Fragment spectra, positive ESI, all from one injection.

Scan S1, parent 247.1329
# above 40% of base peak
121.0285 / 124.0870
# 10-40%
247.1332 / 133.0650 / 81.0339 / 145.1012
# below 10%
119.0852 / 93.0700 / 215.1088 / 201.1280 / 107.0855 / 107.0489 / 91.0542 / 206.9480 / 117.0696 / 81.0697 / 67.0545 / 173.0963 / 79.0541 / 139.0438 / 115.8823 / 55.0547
Ion formula C15H19O3+; adduct and structure open. Estimated probability 1.00. RT 5.8 min.
Possible structures for C15H18O3 [M+H]+ (probability): Loxoprofen, CC(C(=O)O)c1ccc(CC2CCCC2=O)cc1, p=0.10; other, p=0.90

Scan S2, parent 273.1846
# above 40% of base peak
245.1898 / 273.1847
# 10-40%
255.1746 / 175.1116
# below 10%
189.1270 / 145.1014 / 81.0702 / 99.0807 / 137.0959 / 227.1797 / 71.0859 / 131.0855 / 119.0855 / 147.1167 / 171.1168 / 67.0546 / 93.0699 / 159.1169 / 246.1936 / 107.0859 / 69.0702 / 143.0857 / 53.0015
Ion formula C18H25O2+; adduct and structure open. Estimated probability 1.00. RT 6.7 min.

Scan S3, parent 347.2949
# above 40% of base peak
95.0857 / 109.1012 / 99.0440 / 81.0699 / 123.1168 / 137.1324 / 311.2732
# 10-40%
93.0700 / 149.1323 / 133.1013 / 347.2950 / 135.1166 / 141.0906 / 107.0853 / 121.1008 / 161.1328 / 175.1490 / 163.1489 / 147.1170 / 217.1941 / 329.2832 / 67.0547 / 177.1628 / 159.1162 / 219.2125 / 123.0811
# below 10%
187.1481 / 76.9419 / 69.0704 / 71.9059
Ion formula C23H39O2+; adduct and structure open. Estimated probability 0.98. RT 8.2 min.

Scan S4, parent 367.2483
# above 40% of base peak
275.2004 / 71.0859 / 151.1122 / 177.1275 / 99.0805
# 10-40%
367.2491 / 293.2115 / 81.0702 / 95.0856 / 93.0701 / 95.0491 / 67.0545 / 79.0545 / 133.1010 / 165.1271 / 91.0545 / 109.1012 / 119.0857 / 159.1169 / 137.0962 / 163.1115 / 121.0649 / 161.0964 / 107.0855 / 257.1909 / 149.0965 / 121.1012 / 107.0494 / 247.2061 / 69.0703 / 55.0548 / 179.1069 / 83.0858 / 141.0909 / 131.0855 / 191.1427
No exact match. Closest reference: MG 18:3 ([M+H]+ 353.2686), shifted by +13.9793 (+O -H2). Formula C21H34O5, [M+H]+. The link is tentative. RT 4.4 min.

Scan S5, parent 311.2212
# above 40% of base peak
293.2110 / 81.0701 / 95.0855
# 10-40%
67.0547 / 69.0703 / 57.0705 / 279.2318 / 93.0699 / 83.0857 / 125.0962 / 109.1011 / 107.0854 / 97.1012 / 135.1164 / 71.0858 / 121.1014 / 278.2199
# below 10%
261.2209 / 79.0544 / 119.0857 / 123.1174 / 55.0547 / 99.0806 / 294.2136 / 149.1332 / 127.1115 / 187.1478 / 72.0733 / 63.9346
Level 3: related to the [M+H-H2O]+ ion of 8-hydroxy-8-(3-octyloxiran-2-yl)octanoic acid, CCCCCCCCC1OC1C(O)CCCCCCC(=O)O, with +O -H2 (+13.9793 Da). That gives C18H31O4+. The scaffold is a hypothesis. RT 7.0 min.

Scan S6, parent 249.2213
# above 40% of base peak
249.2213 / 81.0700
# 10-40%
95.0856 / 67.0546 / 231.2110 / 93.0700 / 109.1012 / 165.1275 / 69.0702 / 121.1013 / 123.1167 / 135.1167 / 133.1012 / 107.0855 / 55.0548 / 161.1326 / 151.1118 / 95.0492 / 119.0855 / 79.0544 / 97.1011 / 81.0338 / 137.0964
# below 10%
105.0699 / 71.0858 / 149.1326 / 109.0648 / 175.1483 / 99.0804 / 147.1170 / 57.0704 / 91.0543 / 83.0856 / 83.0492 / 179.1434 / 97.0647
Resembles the [M+H-H2O]+ spectrum of FA 18:3;O (m/z 277.2162); the precursor differs by -CO. Ion formula C17H29O+. The scaffold is a hypothesis. RT 6.5 min.

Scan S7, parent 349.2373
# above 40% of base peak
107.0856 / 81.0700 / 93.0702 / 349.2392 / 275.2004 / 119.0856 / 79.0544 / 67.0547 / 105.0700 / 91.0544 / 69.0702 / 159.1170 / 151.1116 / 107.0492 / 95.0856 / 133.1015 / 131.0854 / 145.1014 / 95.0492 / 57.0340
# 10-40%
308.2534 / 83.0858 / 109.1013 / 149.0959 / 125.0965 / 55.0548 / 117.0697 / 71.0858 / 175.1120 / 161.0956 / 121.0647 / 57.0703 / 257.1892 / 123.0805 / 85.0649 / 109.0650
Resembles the [M+H-H2O]+ spectrum of FA 18:3;O2 (m/z 293.2111); the precursor differs by +C3H4O. Ion formula C21H33O4+. The formula is firmer than the structure. RT 4.8 min.

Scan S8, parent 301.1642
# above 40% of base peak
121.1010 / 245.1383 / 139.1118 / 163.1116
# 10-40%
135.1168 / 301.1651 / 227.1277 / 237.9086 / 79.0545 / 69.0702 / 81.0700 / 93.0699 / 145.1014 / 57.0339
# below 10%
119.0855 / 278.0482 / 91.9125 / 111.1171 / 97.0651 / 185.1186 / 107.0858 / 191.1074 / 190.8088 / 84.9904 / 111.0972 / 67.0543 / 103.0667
Ion formula C15H25O6+; adduct and structure open. Estimated probability 0.99. RT 3.4 min.

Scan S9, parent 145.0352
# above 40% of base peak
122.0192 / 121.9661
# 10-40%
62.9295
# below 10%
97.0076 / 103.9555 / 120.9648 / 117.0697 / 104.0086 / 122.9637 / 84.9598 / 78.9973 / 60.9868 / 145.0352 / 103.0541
No confident match or formula. RT 5.5 min.

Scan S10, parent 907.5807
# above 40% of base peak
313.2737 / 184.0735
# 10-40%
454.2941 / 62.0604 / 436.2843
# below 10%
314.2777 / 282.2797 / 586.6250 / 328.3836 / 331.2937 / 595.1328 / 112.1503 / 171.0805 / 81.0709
Ion formula C42H89N2O14P2+; adduct and structure open. Estimated probability 0.97. RT 6.2 min.

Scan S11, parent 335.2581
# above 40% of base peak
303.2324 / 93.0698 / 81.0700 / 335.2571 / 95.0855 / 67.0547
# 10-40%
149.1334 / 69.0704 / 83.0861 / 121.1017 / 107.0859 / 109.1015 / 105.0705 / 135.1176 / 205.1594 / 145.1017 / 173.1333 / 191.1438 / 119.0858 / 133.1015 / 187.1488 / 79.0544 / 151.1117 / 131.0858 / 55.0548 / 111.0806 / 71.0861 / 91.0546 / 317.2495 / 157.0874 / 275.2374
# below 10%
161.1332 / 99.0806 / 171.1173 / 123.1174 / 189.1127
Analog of FA 18:4; mass difference +58.0419, +C3H6O. Formula C21H34O3, [M+H]+. The link is tentative. RT 6.9 min.

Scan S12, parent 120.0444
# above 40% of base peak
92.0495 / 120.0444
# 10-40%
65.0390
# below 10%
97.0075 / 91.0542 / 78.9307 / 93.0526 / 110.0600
2-Aminobenzoic acid, Nc1ccccc1C(=O)O; C7H7NO2, [M+H-H2O]+. No standard was run. Estimated probability 0.93. RT 3.8 min.
Possible structures for C7H7NO2 [M+H-H2O]+ (probability): 2-Aminobenzoic acid, Nc1ccccc1C(=O)O, p=0.93; other, p=0.07

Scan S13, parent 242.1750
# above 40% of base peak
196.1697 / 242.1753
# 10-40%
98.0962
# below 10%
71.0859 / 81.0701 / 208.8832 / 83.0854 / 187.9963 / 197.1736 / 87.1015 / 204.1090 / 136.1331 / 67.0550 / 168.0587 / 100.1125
C13H24NO3+; most likely C13H23NO3 as [M+H]+. No structure assigned. Estimated probability 0.96. RT 4.9 min.

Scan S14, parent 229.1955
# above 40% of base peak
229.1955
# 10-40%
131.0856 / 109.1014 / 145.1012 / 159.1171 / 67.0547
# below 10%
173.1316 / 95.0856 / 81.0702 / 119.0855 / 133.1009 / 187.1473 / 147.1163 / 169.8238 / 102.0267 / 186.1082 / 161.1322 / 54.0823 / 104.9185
Ion formula C17H25+; adduct and structure open. Estimated probability 1.00. RT 7.0 min.

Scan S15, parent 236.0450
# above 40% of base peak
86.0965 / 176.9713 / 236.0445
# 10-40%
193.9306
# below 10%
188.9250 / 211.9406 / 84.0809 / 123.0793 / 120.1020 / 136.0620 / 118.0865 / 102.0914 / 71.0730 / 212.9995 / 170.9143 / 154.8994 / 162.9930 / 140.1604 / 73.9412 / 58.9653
Ion formula C6H16KNO4P+; adduct and structure open. This ion alone may not settle the call. Estimated probability 0.98. RT 0.3 min.

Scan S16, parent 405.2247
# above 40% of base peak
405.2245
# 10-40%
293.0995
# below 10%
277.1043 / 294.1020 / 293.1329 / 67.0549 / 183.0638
C21H34NaO6+; most likely C21H34O6 as [M+Na]+. No structure assigned. Estimated probability 0.97. RT 5.3 min.

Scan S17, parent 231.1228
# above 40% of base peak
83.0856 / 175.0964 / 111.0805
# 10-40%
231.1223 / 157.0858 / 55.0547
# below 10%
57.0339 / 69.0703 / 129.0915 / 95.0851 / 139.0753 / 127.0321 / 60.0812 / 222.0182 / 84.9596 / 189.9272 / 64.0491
Ion formula C11H19O5+; adduct and structure open. Estimated probability 0.99. RT 2.5 min.
Possible structures for C11H18O5 [M+H]+ (probability): 8-(oxiran-2-ylmethoxy)-8-oxooctanoic acid, O=C(O)CCCCCCC(=O)OCC1CO1, p=0.24; O=C1CCCCCCC(=O)OC(CO)CO1 (in silico), p=0.03; other, p=0.73

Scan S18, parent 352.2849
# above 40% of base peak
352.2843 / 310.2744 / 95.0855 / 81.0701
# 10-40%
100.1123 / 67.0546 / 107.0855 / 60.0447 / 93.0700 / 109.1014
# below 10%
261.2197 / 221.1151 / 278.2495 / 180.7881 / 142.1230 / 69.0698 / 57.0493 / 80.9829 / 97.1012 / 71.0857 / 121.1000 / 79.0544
Ion formula C21H38NO3+; adduct and structure open. Estimated probability 0.99. RT 7.9 min.

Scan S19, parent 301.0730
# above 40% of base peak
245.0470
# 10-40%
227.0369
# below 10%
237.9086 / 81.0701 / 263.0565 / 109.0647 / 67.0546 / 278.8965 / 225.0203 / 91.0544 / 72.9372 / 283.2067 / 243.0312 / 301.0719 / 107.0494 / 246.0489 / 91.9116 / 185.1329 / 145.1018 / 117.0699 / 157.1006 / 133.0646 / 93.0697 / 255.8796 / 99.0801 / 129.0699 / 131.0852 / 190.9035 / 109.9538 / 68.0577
Not annotated. RT 5.3 min.

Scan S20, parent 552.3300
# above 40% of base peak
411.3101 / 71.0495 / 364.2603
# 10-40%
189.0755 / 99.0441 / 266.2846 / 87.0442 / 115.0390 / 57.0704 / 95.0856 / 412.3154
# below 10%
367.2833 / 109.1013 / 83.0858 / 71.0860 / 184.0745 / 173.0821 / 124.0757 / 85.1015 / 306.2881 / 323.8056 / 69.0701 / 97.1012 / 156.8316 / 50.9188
Ion formula C26H51NO9P+; adduct and structure open. Likely class: Glycerophospholipids. Estimated probability 0.97. RT 6.5 min.

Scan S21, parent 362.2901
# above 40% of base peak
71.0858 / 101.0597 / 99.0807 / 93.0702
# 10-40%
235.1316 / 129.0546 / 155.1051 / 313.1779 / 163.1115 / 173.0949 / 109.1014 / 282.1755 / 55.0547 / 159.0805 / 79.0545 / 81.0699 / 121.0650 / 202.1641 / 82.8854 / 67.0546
Ion formula C19H40NO5+; adduct and structure open. Estimated probability 0.94. RT 5.1 min.
Possible structures for C19H36O5 [M+NH4]+ (probability): methyl 8-(5-octyl-1,2,4-trioxolan-3-yl)octanoate, CCCCCCCCC1OOC(CCCCCCCC(=O)OC)O1, p=0.13; CCCCCC1OC(C(O)CCCCCCCC(=O)OC)CC1O, p=0.04; other, p=0.83

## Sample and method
Species: Mus musculus
Mass spectrometer: Q Exactive
Sample metadata: extract: methanol-water (1:1); method: C18 reverse phase, positive ESI, Q Exactive; sex: female
Data set: ABX 3D Mouse Plates 17-21
Tags: Antibiotics, mouse models
Accession: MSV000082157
